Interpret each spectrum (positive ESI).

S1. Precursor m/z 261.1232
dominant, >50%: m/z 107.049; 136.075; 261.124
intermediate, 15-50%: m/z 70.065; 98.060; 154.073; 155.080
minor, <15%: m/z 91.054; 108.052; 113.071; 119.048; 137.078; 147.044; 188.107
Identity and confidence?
Level 2: cyclo(tyrosyl-prolyl) | C14H16N2O3 | [M+H]+ | O=C1C(Cc2ccc(O)cc2)N=C(O)C2CCCN12. Compound class: Organic acids and derivatives / Carboxylic acids and derivatives. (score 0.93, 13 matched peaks). Retention time: 2.0 min.
Peak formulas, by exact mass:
- 261.124 C14H17N2O3+ precursor
- 188.107 C12H14NO+
- 155.080 C7H11N2O2+ from *C1N=C(O)C2CCCN2C1=O
- 154.073 C7H10N2O2+•
- 147.044 C9H7O2+
- 136.075 C8H10NO+ tyrosine immonium
- 119.048 C8H7O+
- 113.071 C5H9N2O+
- 107.049 C7H7O+ hydroxybenzyl
- 98.060 C5H8NO+
- 91.054 C7H7+ benzyl/tropylium
- 70.065 C4H8N+ pyrrolinium (proline/pyrrolidine immonium)

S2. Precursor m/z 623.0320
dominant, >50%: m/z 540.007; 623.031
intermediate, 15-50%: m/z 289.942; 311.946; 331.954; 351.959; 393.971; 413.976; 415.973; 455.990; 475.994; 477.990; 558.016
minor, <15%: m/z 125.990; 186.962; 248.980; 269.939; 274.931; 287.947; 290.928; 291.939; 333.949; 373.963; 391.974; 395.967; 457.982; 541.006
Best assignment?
Not annotated. Retention time: 2.3 min.

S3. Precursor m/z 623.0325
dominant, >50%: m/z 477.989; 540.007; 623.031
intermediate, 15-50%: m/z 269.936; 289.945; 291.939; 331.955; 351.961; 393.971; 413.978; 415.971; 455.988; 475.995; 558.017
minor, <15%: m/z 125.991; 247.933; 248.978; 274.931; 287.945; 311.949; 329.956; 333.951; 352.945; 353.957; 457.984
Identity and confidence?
Unknown. Retention time: 2.3 min.

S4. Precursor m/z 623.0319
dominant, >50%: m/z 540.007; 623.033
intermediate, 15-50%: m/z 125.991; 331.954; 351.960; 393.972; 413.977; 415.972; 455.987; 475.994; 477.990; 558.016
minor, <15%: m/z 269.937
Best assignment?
Unassigned. Retention time: 3.7 min.

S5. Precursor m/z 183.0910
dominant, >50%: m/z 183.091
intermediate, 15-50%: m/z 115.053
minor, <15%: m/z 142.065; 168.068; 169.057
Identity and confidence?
Best structure, with high confidence: Harman, Cc1nccc2c1[nH]c1ccccc12 (C12H10N2, [M+H]+). Class: Harmala alkaloids. Confidence 0.91. Retention time: 4.3 min.
Peak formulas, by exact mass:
- 183.091 C12H11N2+ precursor
- 168.068 C11H8N2+•
- 142.065 C10H8N+
- 115.053 C9H7+
Possible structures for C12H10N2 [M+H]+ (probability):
- Harman, Cc1nccc2c1[nH]c1ccccc12: 0.91
- not listed: 0.09

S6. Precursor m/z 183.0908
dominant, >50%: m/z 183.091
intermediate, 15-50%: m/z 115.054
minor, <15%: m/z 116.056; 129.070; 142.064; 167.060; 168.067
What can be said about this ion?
Putatively Harman (C12H10N2, [M+H]+): Cc1nccc2c1[nH]c1ccccc12 Stereochemistry is not determined. Class: Harmala alkaloids. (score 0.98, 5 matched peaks). Retention time: 4.4 min.
Peak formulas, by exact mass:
- 183.091 C12H11N2+ precursor
- 168.067 C11H8N2+•
- 167.060 C11H7N2+
- 142.064 C10H8N+
- 115.054 C9H7+

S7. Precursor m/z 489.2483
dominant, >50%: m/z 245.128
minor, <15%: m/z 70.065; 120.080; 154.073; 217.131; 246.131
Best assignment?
Ion formula C28H33N4O4+; adduct and structure open. Class: Carboxylic acids and derivatives. Confidence 1.00. Retention time: 4.6 min.
Peak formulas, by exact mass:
- 245.128 C14H17N2O2+
- 120.080 C8H10N+
- 70.065 C4H8N+

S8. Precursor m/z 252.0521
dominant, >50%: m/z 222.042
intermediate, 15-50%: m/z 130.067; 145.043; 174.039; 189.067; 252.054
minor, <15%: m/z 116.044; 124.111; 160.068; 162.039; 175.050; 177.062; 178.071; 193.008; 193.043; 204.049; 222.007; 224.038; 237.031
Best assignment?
No confident match or formula. Retention time: 5.4 min.

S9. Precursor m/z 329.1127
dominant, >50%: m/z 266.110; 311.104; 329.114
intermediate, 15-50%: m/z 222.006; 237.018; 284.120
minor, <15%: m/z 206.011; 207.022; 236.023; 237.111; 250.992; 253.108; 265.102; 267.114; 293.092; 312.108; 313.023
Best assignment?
Unknown. Retention time: 5.8 min.

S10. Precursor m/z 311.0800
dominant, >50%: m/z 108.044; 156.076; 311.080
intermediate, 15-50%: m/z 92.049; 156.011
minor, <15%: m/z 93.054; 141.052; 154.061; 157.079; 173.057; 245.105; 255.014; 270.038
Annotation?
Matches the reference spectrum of Sulfadimethoxine. Formula C12H14N4O4S, ion [M+H]+, structure n1c(NS(=O)(=O)c2ccc(N)cc2)cc(OC)nc1OC. The isomer Sulfadoxine (COc1ncnc(NS(=O)(=O)c2ccc(N)cc2)c1OC) fits about as well. Belongs to Benzenoids / Benzene and substituted derivatives. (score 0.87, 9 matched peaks). Retention time: 6.0 min.
Peak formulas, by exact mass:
- 311.080 C12H15N4O4S+ precursor
- 173.057 C9H7N3O+•
- 156.076 C6H10N3O2+
- 156.011 C6H6NO2S+
- 154.061 C6H8N3O2+
- 108.044 C6H6NO+
- 92.049 C6H6N+

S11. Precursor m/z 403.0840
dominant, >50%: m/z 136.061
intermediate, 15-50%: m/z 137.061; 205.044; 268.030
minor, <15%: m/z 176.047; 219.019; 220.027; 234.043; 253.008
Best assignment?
Not annotated. Retention time: 6.2 min.

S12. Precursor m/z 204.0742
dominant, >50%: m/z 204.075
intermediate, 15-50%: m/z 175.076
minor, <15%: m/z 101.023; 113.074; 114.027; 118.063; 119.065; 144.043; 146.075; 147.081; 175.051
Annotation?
No annotation. Retention time: 6.3 min.

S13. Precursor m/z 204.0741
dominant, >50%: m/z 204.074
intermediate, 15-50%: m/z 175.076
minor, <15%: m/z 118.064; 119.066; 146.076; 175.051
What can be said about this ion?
No annotation. Retention time: 6.3 min.

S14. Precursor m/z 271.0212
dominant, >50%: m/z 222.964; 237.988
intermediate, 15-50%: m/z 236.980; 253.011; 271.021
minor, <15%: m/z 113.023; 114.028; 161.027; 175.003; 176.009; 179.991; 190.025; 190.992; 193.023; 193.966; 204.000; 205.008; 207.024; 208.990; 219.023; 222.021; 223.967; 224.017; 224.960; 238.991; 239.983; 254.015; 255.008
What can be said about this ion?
Unknown. Retention time: 6.4 min.

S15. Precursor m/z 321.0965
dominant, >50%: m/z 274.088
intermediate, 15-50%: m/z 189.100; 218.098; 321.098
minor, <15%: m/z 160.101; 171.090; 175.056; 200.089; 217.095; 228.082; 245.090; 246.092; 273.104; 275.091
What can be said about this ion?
No confident match or formula. Retention time: 6.4 min.

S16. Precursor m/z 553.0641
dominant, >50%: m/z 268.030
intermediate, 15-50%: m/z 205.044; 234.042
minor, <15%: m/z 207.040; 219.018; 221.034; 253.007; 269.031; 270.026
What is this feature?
No annotation. Retention time: 6.8 min.

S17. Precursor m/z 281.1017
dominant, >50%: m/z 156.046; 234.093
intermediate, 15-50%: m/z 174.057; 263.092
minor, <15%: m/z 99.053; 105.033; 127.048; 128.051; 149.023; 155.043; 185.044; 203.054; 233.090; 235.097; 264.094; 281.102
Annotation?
Unassigned. Retention time: 7.1 min.

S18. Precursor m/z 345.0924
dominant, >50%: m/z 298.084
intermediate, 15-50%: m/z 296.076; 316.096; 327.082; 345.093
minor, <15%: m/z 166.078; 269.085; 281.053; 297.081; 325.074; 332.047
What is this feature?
No confident match or formula. Retention time: 7.2 min.

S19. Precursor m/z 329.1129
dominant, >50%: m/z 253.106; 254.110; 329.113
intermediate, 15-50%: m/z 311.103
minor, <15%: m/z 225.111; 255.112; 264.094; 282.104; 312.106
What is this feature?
No confident match or formula. Retention time: 7.6 min.

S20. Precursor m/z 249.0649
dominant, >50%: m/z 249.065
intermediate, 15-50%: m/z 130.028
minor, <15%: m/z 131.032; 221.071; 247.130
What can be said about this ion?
Best structure, with high confidence: Tryptanthrin, O=C1c2ccccc2-n2c1nc1ccccc1c2=O (C15H8N2O2, [M+H]+). Class: Diazanaphthalenes. Confidence 0.95. Retention time: 8.0 min.
Peak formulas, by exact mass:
- 249.065 C15H9N2O2+ precursor
- 221.071 C14H9N2O+
Possible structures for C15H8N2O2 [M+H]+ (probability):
- Tryptanthrin, O=C1c2ccccc2-n2c1nc1ccccc1c2=O: 0.95
- not listed: 0.05

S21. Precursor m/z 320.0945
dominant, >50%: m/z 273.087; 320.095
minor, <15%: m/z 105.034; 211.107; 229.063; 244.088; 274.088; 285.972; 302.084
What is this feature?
No annotation. Retention time: 8.2 min.

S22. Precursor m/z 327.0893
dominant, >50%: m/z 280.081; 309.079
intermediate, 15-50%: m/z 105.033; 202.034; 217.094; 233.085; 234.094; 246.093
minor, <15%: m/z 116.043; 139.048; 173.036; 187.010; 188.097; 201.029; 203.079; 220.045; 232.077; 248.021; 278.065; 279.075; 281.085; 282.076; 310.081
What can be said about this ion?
Unknown. Retention time: 8.3 min.

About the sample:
Organism: Burkholderia cenocepacia
Mass spectrometer: impact II
Medium: M9 minimal medium
Strain: J2315
Extract: ethyl acetate
Genotype: wild type
Method: positive mode, impact II
Data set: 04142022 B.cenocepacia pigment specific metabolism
